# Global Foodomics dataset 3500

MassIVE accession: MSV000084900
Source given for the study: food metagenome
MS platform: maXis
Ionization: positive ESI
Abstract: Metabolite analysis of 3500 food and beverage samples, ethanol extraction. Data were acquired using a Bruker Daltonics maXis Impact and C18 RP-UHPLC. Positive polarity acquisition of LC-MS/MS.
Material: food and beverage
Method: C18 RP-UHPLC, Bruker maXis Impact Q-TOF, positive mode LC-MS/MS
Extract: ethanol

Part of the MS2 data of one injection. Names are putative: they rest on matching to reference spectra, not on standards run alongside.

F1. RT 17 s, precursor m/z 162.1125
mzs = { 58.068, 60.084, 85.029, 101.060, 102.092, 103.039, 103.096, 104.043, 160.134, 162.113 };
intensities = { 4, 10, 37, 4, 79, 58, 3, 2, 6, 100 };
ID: Ion formula C7H16NO3+; adduct and structure open. (p = 1.00)

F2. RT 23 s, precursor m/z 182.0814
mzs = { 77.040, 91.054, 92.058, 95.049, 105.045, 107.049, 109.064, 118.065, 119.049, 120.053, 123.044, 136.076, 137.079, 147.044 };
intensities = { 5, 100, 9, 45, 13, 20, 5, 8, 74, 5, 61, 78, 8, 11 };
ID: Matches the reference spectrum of Tyrosine. Formula C9H11NO3, ion [M+H]+, structure NC(Cc1ccc(O)cc1)C(=O)O. Belongs to Organic acids and derivatives > Carboxylic acids and derivatives.

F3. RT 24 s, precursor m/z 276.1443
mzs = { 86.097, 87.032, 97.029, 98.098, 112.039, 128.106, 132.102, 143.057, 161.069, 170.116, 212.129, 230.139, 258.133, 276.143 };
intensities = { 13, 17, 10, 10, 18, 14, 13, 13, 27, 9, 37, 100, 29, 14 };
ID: Ion formula C12H22NO6+; adduct and structure open. Likely class: Carboxylic acids and derivatives. (p = 1.00)

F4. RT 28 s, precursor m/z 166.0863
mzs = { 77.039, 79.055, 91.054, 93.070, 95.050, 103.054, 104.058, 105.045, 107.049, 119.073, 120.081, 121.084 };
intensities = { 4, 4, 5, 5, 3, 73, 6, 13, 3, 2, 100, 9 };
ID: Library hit: Phenylalanine; C9H11NO2; [M+H]+; NC(Cc1ccccc1)C(=O)O.

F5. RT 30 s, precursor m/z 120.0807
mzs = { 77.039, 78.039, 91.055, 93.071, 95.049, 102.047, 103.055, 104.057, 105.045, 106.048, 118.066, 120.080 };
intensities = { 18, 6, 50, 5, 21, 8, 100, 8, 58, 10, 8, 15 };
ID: Ion formula C8H10N+; adduct and structure open. Possibly formed in the source. (p = 1.00)

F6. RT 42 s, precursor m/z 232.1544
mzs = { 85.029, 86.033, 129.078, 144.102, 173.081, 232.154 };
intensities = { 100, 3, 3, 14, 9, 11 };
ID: Level 3: CAR 4:0 | C11H21NO4 | [M+H]+.

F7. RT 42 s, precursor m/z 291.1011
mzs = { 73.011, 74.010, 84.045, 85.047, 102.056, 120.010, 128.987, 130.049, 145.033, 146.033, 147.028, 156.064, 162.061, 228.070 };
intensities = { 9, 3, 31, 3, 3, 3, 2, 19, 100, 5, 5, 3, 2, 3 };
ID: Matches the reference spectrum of Glutamyl-S-allylcysteine. Formula C11H18N2O5S, ion [M+H]+, structure C=CCSCC(NC(=O)CCC(N)C(=O)O)C(=O)O.

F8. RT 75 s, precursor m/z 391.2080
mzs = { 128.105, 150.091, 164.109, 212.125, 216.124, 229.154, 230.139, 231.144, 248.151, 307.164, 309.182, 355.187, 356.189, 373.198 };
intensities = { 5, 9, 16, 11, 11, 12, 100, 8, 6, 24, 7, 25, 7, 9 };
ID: Ion C17H31N2O8+, likely [M+H]+ of C17H30N2O8; structure open. Likely class: Carboxylic acids and derivatives. (p = 0.92).
Candidates for C17H30N2O8 [M+H]+, with the chance of each: CC(C)CC(NCC(=O)C(O)C(O)C(O)CO)C(=O)N1CCCC1C(=O)O (in silico), p=0.17 | CCC(C)C(NCC(=O)C(O)C(O)C(O)CO)C(=O)N1CCCC1C(=O)O (in silico), p=0.03 | not listed, p=0.80

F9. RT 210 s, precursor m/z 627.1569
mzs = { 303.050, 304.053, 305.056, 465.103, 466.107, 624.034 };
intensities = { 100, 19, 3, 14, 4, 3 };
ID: Ion formula C27H31O17+; adduct and structure open. Likely class: Flavonoids. (p = 0.99).
Candidates, with the chance of each: Delphinidin 3,5-diglucoside, OCC1OC(Oc2cc3c(OC4OC(CO)C(O)C(O)C4O)cc(O)cc3[o+]c2-c2cc(O)c(O)c(O)c2)C(O)C(O)C1O as [M]+, p=0.18 | q-Gal-glu, O=c1c(OC2OC(CO)C(O)C(O)C2O)c(-c2ccc(O)c(O)c2)oc2cc(OC3OC(CO)C(O)C(O)C3O)cc(O)c12 as [M+H]+, p=0.08 | not listed, p=0.74

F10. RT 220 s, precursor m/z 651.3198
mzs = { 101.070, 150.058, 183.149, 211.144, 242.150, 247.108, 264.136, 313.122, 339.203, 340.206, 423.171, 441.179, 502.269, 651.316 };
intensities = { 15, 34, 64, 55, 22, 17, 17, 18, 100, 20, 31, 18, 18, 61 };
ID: Ion C30H47N6O8S+, likely [M+H]+ of C30H46N6O8S; structure open. Likely class: Polypeptides. (p = 0.99).
Candidates for C30H46N6O8S [M+H]+, with the chance of each: CCC(C)C(NC(=O)C1CCCN1)C(=O)NC(CCC(N)=O)C(=O)NC(Cc1ccc(O)cc1)C(=O)NC(CCSC)C(=O)O (in silico), p=0.07 | CSCCC(NC(=O)C(Cc1ccc(O)cc1)NC(=O)C(CCC(N)=O)NC(=O)C(CC(C)C)NC(=O)C1CCCN1)C(=O)O (in silico), p=0.04 | not listed, p=0.89

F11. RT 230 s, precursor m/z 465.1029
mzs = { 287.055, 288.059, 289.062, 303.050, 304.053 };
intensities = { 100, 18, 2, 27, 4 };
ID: Ion formula C21H21O12+; adduct and structure open. Likely class: Flavonoids. (p = 1.00)

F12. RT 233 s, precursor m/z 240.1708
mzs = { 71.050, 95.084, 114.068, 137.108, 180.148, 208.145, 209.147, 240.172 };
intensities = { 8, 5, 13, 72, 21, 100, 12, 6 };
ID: Ion C12H22N3O2+, likely [M+H]+ of C12H21N3O2; structure open. (p = 0.97)

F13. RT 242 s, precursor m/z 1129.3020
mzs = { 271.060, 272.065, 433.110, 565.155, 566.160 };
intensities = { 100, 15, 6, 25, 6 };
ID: Ion formula C52H57O28+; adduct and structure open. (p = 0.99).
Candidates for C26H28O14 [2M+H]+, with the chance of each: Apiin, O=c1cc(-c2ccc(O)cc2)oc2cc(OC3OC(CO)C(O)C(O)C3OC3OCC(O)(CO)C3O)cc(O)c12, p=0.17 | not listed, p=0.83

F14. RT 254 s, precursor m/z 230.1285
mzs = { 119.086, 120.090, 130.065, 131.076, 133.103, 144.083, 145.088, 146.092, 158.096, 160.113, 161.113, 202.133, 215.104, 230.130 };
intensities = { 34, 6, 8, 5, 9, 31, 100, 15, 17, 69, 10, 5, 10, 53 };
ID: Ion C13H16N3O+, likely [M+H]+ of C13H15N3O; structure open. (p = 0.95).
Candidates for C13H15N3O [M+H]+, with the chance of each: Cc1cc(C)c(C=C2N=C(N)NC2=O)c(C)c1, p=0.12 | not listed, p=0.88

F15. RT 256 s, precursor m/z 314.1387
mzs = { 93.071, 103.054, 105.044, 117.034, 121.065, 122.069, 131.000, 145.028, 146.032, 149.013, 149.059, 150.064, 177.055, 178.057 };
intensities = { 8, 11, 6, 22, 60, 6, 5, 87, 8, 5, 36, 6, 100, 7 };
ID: C18H19NO4, seen as [M+H]+. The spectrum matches feruloyltyramine, COc1cc(C=CC(=O)NCCc2ccc(O)cc2)ccc1O (MSI level 2). Belongs to Phenols.

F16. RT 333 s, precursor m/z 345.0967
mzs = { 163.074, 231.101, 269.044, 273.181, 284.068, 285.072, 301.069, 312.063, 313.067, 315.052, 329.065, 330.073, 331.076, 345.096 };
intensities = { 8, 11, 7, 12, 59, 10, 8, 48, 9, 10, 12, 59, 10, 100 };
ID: Ion C18H17O7+, likely [M+H]+ of C18H16O7; structure open. (p = 0.98).
Candidates for C18H16O7 [M+H]+, with the chance of each: Cirsilineol, COc1cc(-c2cc(=O)c3c(O)c(OC)c(OC)cc3o2)ccc1O, p=0.50 | Eupatorin, COc1ccc(-c2cc(=O)c3c(O)c(OC)c(OC)cc3o2)cc1O, p=0.31 | not listed, p=0.19

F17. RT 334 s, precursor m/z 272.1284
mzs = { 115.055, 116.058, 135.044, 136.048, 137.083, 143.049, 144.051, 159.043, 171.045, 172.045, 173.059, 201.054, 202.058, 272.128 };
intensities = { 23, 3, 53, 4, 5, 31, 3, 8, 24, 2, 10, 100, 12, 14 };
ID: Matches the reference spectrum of Piperyline. Formula C16H17NO3, ion [M+H]+, structure O=C(C=CC=Cc1ccc2c(c1)OCO2)N1CCCC1.

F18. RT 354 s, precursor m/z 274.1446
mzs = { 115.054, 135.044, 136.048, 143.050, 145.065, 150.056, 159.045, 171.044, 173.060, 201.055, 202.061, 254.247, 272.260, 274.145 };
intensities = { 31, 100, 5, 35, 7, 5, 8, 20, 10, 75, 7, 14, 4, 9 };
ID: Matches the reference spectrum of Piperlonguminine. Formula C16H19NO3, ion [M+H]+, structure CC(C)CNC(=O)C=CC=Cc1ccc2c(c1)OCO2.

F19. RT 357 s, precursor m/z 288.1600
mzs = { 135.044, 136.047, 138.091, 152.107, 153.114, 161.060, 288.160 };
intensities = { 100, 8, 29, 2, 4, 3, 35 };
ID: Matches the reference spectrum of Piperanine. Formula C17H21NO3, ion [M+H]+, structure O=C(C=CCCc1ccc2c(c1)OCO2)N1CCCCC1.

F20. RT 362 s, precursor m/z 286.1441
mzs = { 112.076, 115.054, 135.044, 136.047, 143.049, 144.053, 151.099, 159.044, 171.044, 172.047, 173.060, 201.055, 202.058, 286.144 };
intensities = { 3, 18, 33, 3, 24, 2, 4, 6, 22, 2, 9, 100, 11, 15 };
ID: Piperine, C17H19NO3, [M+H]+, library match (level 2). SMILES O=C(C=CC=Cc1ccc2c(c1)OCO2)N1CCCCC1

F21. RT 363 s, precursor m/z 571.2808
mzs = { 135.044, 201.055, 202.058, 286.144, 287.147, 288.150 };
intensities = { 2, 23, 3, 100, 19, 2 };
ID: Ion formula C34H39N2O6+; adduct and structure open. Likely class: Benzodioxoles. (p = 1.00)

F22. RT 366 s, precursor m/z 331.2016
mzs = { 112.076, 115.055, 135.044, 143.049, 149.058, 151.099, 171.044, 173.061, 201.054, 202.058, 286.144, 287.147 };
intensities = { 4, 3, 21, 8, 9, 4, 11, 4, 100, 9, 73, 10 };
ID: Ion C19H27N2O3+, likely [M+H]+ of C19H26N2O3; structure open. (p = 0.99)

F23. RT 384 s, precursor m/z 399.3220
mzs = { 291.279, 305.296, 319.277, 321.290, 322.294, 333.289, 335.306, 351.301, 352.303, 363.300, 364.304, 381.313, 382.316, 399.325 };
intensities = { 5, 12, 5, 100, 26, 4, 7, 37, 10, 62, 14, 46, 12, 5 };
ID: Ion C22H43N2O4+, likely [M+H]+ of C22H42N2O4; structure open. (p = 0.73).
Candidates for C22H42N2O4 [M+H]+, with the chance of each: 2-acetamido-N-(1,3-dihydroxyoctadec-4-en-2-yl)acetamide, CCCCCCCCCCCCCC=CC(O)C(CO)NC(=O)CNC(C)=O, p=0.10 | not listed, p=0.90

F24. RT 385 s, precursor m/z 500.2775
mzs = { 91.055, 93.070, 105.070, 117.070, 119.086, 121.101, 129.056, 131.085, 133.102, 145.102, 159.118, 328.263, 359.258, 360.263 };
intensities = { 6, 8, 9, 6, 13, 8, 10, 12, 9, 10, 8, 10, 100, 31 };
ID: lysophosphatidylethanolamine; LPE 20:5; C25H42NO7P; [M+H]+.

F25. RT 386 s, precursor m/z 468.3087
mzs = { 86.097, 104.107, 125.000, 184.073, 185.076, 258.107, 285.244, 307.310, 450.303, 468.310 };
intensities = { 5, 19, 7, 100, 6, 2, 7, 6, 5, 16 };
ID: [M+H]+ of LPC 14:0, C22H46NO7P (rule-based lipid annotation). The spectrum gives chain length, not branching or attachment site.

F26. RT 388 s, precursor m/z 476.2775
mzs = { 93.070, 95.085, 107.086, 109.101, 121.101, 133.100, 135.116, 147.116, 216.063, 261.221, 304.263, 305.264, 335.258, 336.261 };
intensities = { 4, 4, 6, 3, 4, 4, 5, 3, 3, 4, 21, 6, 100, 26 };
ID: Level 3: LPE 18:3 | C23H42NO7P | [M+H]+.

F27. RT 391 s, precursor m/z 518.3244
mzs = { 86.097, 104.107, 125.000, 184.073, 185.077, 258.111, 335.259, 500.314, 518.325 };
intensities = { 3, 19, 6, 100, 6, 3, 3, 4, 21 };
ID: Lipid: LPC 18:3 (C26H48NO7P, [M+H]+).

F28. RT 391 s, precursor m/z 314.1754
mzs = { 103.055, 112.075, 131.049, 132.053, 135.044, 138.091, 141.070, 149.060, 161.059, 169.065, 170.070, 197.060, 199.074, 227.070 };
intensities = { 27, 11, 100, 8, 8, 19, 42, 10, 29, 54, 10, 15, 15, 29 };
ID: Ion formula C19H24NO3+; adduct and structure open. Likely class: Benzodioxoles. (p = 1.00)

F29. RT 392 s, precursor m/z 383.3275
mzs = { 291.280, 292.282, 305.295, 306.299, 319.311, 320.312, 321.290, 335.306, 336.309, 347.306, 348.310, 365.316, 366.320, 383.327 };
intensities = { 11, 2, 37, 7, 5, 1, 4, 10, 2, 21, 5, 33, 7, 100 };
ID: Ion C22H43N2O3+, likely [M+H]+ of C22H42N2O3; structure open. (p = 0.92)

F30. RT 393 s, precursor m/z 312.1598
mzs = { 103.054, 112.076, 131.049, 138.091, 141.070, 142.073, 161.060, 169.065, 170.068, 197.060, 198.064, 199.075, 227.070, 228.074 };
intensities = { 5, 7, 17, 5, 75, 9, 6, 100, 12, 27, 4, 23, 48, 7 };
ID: Ion formula C19H22NO3+; adduct and structure open. Likely class: Benzodioxoles. (p = 1.00)

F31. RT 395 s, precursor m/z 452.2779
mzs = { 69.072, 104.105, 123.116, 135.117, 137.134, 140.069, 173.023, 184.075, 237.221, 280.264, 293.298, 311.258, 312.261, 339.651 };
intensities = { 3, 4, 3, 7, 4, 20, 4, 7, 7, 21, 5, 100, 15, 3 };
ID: Ion formula C21H43NO7P+; adduct and structure open. Likely class: Glycerophospholipids. (p = 0.99)

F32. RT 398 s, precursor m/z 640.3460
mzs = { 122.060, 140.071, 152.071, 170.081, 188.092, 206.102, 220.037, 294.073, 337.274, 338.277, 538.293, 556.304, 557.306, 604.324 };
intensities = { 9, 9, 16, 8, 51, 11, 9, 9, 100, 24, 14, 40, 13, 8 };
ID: Ion C29H55NO12P+, likely [M+H]+ of C29H54NO12P; structure open. (p = 0.98).
Candidates for C29H54NO12P [M+H]+, with the chance of each: CCCCCC=CCC=CCCCCCCCC(=O)OCC(O)COP(=O)(O)OCCNCC1(O)OCC(O)C(O)C1O, p=0.44 | CCCCCC=CCC=CCCCCCCCC(=O)OC(CO)COP(=O)(O)OCCNCC1(O)OCC(O)C(O)C1O, p=0.27 | Hexosyl LPE 18:2, CCCCCC=CCC=CCCCCCCCC(=O)OC(CO)COP(=O)(O)OCCNC1OC(CO)C(O)C(O)C1O, p=0.06 | not listed, p=0.23

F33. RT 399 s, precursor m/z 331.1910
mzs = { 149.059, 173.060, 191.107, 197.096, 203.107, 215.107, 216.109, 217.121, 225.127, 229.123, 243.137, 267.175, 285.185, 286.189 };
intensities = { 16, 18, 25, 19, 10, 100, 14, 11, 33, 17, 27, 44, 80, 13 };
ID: Ion formula C20H27O4+; adduct and structure open. Likely class: Prenol lipids. Possibly formed in the source. (p = 1.00)
